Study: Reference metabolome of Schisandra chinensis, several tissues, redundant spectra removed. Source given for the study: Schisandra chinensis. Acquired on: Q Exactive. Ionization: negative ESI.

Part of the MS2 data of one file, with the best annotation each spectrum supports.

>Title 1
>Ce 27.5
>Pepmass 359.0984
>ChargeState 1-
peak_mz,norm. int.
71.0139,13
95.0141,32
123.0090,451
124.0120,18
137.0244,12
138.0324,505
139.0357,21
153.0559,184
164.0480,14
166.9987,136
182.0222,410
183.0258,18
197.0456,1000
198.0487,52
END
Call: Assigned ions: 197.0456 C9H9O5-, 153.0559 C8H9O3-. Likely formula C15H20O10 ([M-H]-, ion C15H19O10-). Likely class: Tannins.

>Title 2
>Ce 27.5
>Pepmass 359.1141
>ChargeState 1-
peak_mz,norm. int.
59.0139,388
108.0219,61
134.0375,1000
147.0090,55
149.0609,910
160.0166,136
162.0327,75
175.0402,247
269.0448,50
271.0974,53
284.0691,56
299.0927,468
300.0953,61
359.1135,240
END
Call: Main product ions: 299.0927 C17H15O5-, 175.0402 C10H7O3-, 149.0609 C9H9O2-, 59.0139 C2H3O2-. Ion formula C19H19O7-; adduct and structure open.

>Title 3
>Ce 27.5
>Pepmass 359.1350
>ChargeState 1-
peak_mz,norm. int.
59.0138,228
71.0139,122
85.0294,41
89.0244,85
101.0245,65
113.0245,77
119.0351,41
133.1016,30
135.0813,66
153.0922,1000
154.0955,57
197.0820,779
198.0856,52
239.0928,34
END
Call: Assigned ions: 197.0820 C10H13O4-, 153.0922 C9H13O2-, 59.0138 C2H3O2-. Likely formula C16H24O9 ([M-H]-, ion C16H23O9-).

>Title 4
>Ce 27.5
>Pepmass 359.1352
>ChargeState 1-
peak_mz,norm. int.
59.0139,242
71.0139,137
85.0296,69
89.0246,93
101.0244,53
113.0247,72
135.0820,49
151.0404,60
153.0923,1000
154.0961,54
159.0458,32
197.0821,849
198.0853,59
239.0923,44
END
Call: Fragment formulas: 197.0821 C10H13O4-, 153.0923 C9H13O2-, 113.0247 C5H5O3-, 89.0246 C3H5O3-, 71.0139 C3H3O2-, 59.0139 C2H3O2-. Likely formula C16H24O9 ([M-H]-, ion C16H23O9-).

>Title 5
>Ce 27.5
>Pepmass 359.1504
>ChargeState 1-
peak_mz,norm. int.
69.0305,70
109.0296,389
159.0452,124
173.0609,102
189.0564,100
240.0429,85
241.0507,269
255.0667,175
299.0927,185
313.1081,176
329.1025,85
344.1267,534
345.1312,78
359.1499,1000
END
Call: Fragments: 313.1081 C18H17O5-, 299.0927 C17H15O5-, 255.0667 C15H11O4-, 241.0507 C14H9O4-, 159.0452 C10H7O2-, 109.0296 C6H5O2-. [M-H]- of C20H24O6. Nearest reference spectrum Isolariciresinol, C1(CO)C(CO)Cc2cc(OC)c(O)cc2C1c1ccc(O)c(OC)c1; the fit is partial, so an isomer is as likely. Belongs to Aryltetralin lignans.

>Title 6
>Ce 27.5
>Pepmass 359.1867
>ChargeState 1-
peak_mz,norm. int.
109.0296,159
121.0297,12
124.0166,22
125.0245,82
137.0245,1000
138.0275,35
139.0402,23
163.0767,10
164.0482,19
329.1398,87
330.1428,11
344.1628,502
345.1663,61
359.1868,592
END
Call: Fragments: 329.1398 C19H21O5-, 137.0245 C7H5O3-, 109.0296 C6H5O2-. Likely formula C21H28O5 ([M-H]-, ion C21H27O5-). Likely class: Dibenzylbutane lignans.

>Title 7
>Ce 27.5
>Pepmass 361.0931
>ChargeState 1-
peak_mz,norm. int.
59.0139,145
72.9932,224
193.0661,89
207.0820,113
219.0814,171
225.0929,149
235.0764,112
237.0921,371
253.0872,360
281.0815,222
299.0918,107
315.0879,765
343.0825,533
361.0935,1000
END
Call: Fragments: 343.0825 C18H15O7-, 315.0879 C17H15O6-, 253.0872 C16H13O3-, 237.0921 C16H13O2-. Ion formula C18H17O8-; adduct and structure open.

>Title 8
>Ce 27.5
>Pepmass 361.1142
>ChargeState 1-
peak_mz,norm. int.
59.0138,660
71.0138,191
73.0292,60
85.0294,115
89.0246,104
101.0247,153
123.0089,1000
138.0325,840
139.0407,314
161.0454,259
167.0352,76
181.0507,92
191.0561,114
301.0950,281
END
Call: Fragment formulas: 161.0454 C6H9O5-, 139.0407 C7H7O3-, 101.0247 C4H5O3-, 85.0294 C4H5O2-, 71.0138 C3H3O2-, 59.0138 C2H3O2-. Likely formula C13H18O8 ([M+CH3COO]-, ion C15H21O10-). Likely class: Organooxygen compounds.

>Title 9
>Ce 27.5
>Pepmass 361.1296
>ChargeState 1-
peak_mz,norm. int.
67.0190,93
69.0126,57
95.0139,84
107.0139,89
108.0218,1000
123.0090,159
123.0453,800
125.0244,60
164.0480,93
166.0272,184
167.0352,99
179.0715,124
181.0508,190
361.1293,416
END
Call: Likely formula C19H22O7 ([M-H]-, ion C19H21O7-).
Possible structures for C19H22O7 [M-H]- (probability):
- COc1ccc(C(O)C(C)Oc2ccc(C(=O)O)cc2OC)cc1OC (in silico) 0.13
- not listed 0.87

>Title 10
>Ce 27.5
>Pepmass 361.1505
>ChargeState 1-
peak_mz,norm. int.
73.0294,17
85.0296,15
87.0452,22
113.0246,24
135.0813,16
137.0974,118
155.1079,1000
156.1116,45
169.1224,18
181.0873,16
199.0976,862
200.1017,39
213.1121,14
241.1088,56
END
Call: Fragments: 199.0976 C10H15O4-, 155.1079 C9H15O2-, 137.0974 C9H13O-. Ion formula C16H25O9-; adduct and structure open.

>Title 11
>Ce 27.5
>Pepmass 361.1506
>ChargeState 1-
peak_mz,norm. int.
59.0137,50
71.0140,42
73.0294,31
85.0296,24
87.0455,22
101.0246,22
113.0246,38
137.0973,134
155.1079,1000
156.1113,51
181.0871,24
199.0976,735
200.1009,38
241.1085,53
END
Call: Fragment formulas: 199.0976 C10H15O4-, 155.1079 C9H15O2-. Likely formula C16H26O9 ([M-H]-, ion C16H25O9-).
Possible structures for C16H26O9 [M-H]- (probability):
- CC(=CCCC(C)CC(=O)O)C(=O)OC1OC(CO)C(O)C(O)C1O (in silico) 0.07
- CC(CC=CCC(C)C(=O)OC1OC(CO)C(O)C(O)C1O)C(=O)O (in silico) 0.03
- not listed 0.90

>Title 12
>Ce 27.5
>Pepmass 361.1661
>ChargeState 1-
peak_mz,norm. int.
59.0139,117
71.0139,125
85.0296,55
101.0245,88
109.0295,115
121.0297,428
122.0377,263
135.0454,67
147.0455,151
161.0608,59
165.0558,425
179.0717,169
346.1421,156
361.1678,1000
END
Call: Fragments: 179.0717 C10H11O3-, 165.0558 C9H9O3-, 147.0455 C9H7O2-, 121.0297 C7H5O2-. C20H26O6, [M-H]-: Secoisolariciresinol or an isomer (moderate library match). COc1cc(CC(CO)C(CO)Cc2ccc(O)c(OC)c2)ccc1O. Compound class: Lignans, neolignans and related compounds / Dibenzylbutane lignans.

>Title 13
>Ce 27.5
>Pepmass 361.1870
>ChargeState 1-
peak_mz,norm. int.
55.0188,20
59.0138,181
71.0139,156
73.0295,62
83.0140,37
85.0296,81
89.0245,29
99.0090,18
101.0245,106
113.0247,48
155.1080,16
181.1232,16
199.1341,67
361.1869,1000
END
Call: Likely formula C17H30O8 ([M-H]-, ion C17H29O8-).

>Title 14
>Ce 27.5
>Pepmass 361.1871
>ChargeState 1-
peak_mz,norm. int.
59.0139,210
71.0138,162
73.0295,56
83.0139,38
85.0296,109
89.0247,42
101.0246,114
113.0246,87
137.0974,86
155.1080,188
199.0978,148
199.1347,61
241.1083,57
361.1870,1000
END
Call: Peaks explained: 155.1080 C9H15O2-, 59.0139 C2H3O2-. Likely formula C17H30O8 ([M-H]-, ion C17H29O8-).

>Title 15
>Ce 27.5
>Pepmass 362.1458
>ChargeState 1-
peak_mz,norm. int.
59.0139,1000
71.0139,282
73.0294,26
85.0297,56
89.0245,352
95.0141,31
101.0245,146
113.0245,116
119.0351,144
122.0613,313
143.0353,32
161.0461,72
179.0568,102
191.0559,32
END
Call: Peaks explained: 122.0613 C7H8NO-, 89.0245 C3H5O3-, 59.0139 C2H3O2-. Ion formula C15H24NO9-; adduct and structure open.

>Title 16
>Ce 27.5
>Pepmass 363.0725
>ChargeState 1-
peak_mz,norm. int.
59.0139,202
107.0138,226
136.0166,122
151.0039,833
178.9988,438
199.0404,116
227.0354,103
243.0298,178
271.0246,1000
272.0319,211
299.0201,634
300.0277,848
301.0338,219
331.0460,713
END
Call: Main product ions: 331.0460 C16H11O8-, 243.0298 C13H7O5-, 227.0354 C13H7O4-, 199.0404 C12H7O3-, 59.0139 C2H3O2-. Likely formula C17H16O9 ([M-H]-, ion C17H15O9-).
Possible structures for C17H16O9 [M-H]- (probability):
- COC1(O)C(=O)c2c(O)cc(O)cc2OC1(OC)c1ccc(O)c(O)c1 0.41
- COC1(O)C=CC(c2oc3cc(O)cc(O)c3c(=O)c2O)=CC1(O)OC 0.03
- CCOC1(c2ccc(O)c(O)c2)Oc2cc(O)cc(O)c2C(=O)C1(O)O 0.03
- not listed 0.53

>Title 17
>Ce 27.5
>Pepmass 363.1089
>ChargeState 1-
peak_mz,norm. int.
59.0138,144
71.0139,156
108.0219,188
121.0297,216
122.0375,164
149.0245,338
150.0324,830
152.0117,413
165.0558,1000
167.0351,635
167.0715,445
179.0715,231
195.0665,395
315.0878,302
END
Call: Fragment formulas: 195.0665 C10H11O4-, 167.0715 C9H11O3-, 167.0351 C8H7O4-, 165.0558 C9H9O3-. Likely formula C18H20O8 ([M-H]-, ion C18H19O8-). Likely class: Benzene and substituted derivatives.
Possible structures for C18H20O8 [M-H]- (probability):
- COc1cc(C(=O)O)ccc1Oc1ccc(C(O)C(O)CO)cc1OC 0.20
- guaiacylglycerol-beta-vanillic acid ether, COc1cc(C(O)C(CO)Oc2ccc(C(=O)O)cc2OC)ccc1O 0.13
- not listed 0.67

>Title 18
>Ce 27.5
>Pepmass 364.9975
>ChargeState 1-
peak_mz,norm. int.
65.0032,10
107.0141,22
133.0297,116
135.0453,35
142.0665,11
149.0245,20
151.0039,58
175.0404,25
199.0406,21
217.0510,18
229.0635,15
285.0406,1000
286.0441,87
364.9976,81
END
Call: Fragments: 285.0406 C15H9O6-, 133.0297 C8H5O2-. Likely formula C15H10O9S ([M-H]-, ion C15H9O9S-). Likely class: Flavonoids.

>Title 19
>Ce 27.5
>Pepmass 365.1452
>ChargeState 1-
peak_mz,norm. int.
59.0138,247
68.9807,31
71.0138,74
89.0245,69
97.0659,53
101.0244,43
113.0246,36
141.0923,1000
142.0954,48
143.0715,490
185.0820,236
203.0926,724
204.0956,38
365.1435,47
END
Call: Fragment formulas: 203.0926 C9H15O5-, 141.0923 C8H13O2-. Ion formula C15H25O10-; adduct and structure open. Likely class: Fatty Acyls.

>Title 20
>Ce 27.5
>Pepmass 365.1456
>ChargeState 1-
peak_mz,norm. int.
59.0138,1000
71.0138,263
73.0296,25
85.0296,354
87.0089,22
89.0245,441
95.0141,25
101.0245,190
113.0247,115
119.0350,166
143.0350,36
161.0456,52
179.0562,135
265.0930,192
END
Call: Fragment formulas: 89.0245 C3H5O3-, 59.0138 C2H3O2-. Ion formula C15H25O10-; adduct and structure open.

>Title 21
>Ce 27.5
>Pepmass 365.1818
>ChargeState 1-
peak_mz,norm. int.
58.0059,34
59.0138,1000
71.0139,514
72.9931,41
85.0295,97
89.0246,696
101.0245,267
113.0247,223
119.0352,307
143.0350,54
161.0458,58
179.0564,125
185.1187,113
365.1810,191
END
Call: Peaks explained: 89.0246 C3H5O3-, 59.0138 C2H3O2-. Ion formula C16H29O9-; adduct and structure open. Likely class: Fatty Acyls.

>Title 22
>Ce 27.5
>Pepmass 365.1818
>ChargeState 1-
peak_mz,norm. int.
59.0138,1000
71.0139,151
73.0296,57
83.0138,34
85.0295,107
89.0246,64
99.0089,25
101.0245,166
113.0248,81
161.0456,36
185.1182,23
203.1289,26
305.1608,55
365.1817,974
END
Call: Main product ions: 101.0245 C4H5O3-, 59.0138 C2H3O2-. Ion formula C16H29O9-; adduct and structure open. Likely class: Fatty Acyls.

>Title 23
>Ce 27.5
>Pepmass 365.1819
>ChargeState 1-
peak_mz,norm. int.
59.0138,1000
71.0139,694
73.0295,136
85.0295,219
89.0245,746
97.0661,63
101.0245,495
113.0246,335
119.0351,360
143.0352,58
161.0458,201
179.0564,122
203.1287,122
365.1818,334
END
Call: Main product ions: 119.0351 C4H7O4-, 113.0246 C5H5O3-, 101.0245 C4H5O3-, 89.0245 C3H5O3-, 71.0139 C3H3O2-, 59.0138 C2H3O2-. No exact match. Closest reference: 2-(6-hydroxy-2,6-dimethylocta-2,7-dienoxy)-6-(hydroxymethyl)oxane-3,4,5-triol, C=CC(C)(O)CCC=C(C)COC1OC(CO)C(O)C(O)C1O ([M-H]- 331.1762), shifted by +34.0055 (+H2O2). Ion C16H29O9-, neutral C16H30O9. Likely change: two hydroxyls across a double bond. Treat the relationship as a lead only.

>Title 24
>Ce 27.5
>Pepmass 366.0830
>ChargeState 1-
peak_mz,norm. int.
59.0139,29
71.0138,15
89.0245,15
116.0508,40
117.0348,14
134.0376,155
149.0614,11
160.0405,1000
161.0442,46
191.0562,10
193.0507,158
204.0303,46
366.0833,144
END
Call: Likely formula C16H17NO9 ([M-H]-, ion C16H16NO9-).
Possible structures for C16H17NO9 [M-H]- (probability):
- Xanthurenate-8-O-glucoside, O=C(O)c1cc(O)c2cccc(OC3OC(CO)C(O)C(O)C3O)c2n1 0.35
- Zeanoside B, O=C(O)c1cc(=O)[nH]c2c(OC3OC(CO)C(O)C(O)C3O)cccc12 0.16
- O=C(O)c1cc(OC2OC(CO)C(O)C(O)C2O)nc2c(O)cccc12 (in silico) 0.03
- not listed 0.46

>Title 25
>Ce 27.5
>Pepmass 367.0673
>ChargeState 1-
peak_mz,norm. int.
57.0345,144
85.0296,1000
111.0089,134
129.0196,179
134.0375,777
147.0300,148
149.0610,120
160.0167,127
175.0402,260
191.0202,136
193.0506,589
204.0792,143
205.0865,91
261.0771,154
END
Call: Main product ions: 193.0506 C10H9O4-, 85.0296 C4H5O2-. Likely formula C16H16O10 ([M-H]-, ion C16H15O10-).
Possible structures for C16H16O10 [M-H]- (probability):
- COc1cc(C=CC(=O)OC(C(=O)O)C2OC(=O)C(O)C2O)ccc1O (in silico) 0.05
- COc1cc(C=CC(=O)OC(=O)CC(O)(CC(=O)O)C(=O)O)ccc1O 0.04
- COc1cc(C=CC(=O)OC2C(O)C(=O)OC2C(O)C(=O)O)ccc1O (in silico) 0.03
- not listed 0.88

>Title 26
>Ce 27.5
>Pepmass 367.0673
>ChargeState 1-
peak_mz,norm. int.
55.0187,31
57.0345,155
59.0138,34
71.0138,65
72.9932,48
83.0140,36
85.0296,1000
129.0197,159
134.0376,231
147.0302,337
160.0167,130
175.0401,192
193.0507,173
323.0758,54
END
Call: Fragments: 175.0401 C10H7O3-, 147.0302 C5H7O5-, 85.0296 C4H5O2-. Likely formula C16H16O10 ([M-H]-, ion C16H15O10-).
Possible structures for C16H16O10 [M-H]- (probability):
- COc1cc(C=CC(=O)OC(C(=O)O)C2OC(=O)C(O)C2O)ccc1O (in silico) 0.05
- COc1cc(C=CC(=O)OC(=O)CC(O)(CC(=O)O)C(=O)O)ccc1O 0.04
- COc1cc(C=CC(=O)OC2C(O)C(=O)OC2C(O)C(=O)O)ccc1O (in silico) 0.03
- not listed 0.88

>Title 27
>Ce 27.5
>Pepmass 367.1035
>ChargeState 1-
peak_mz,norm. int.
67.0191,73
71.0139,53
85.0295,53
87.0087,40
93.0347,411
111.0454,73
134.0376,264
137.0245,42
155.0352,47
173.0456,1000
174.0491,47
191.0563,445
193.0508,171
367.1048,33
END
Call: Neutral losses: C10H8O3 (a feruloyl unit) to 191.0563. Marker ions: 191.0563 quinate. [M-H]- of 3-O-Feruloylquinic acid (C17H20O9); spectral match. COc1cc(C=CC(=O)OC2CC(O)(C(=O)O)CC(O)C2O)ccc1O Could also be 4-Feruloylquinic acid (COc1cc(C=CC(=O)OC2C(O)CC(O)(C(=O)O)CC2O)ccc1O). (Organooxygen compounds)

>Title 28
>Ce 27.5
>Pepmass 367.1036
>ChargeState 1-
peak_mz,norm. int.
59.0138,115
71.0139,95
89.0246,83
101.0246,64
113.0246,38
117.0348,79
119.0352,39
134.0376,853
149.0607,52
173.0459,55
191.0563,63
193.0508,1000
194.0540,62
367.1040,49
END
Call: Fragment formulas: 193.0508 C10H9O4-, 191.0563 C7H11O6-, 173.0459 C7H9O5-, 149.0607 C9H9O2-, 117.0348 C8H5O-. Neutral formula C17H20O9 ([M-H]-); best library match 3-O-Feruloylquinic acid, SMILES c1cc(O)c(OC)cc1C=CC(=O)OC1CC(O)(C(=O)O)CC(O)C1O. Compound class: Organooxygen compounds.

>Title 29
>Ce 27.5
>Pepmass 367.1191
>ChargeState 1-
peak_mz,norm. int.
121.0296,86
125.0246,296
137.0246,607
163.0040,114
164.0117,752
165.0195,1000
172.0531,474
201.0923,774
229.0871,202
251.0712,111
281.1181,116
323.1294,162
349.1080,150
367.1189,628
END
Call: Fragments: 201.0923 C13H13O2-, 165.0195 C8H5O4-, 137.0246 C7H5O3-, 125.0246 C6H5O3-. Ion formula C21H19O6-; adduct and structure open.

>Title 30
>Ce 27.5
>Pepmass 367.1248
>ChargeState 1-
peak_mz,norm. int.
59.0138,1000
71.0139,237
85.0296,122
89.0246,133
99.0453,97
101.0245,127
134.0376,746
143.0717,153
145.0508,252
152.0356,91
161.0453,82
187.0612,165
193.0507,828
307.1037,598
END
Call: Main product ions: 307.1037 C12H19O9-, 193.0507 C10H9O4-, 145.0508 C6H9O4-, 59.0138 C2H3O2-. Tentative composition C14H23O11-.

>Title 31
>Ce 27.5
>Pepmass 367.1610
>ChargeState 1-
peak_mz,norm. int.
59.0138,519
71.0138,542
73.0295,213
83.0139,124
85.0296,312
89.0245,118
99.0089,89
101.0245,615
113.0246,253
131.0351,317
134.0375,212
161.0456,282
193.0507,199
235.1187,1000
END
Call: Peaks explained: 235.1187 C10H19O6-, 101.0245 C4H5O3-, 71.0138 C3H3O2-, 59.0138 C2H3O2-. Ion formula C15H27O10-; adduct and structure open.

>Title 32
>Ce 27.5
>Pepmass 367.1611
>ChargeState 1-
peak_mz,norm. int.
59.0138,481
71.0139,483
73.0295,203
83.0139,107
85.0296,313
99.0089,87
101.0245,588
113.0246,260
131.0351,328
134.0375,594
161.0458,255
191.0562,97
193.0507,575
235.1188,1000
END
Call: Peaks explained: 235.1188 C10H19O6-, 193.0507 C10H9O4-, 131.0351 C5H7O4-, 101.0245 C4H5O3-, 71.0139 C3H3O2-, 59.0138 C2H3O2-. Likely formula C15H28O10 ([M-H]-, ion C15H27O10-).

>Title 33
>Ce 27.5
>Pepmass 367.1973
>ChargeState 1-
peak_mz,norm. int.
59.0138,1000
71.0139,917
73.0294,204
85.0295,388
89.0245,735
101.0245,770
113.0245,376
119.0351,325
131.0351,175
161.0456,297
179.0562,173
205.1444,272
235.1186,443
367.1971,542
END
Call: Peaks explained: 71.0139 C3H3O2-, 59.0138 C2H3O2-. Ion formula C16H31O9-; adduct and structure open.
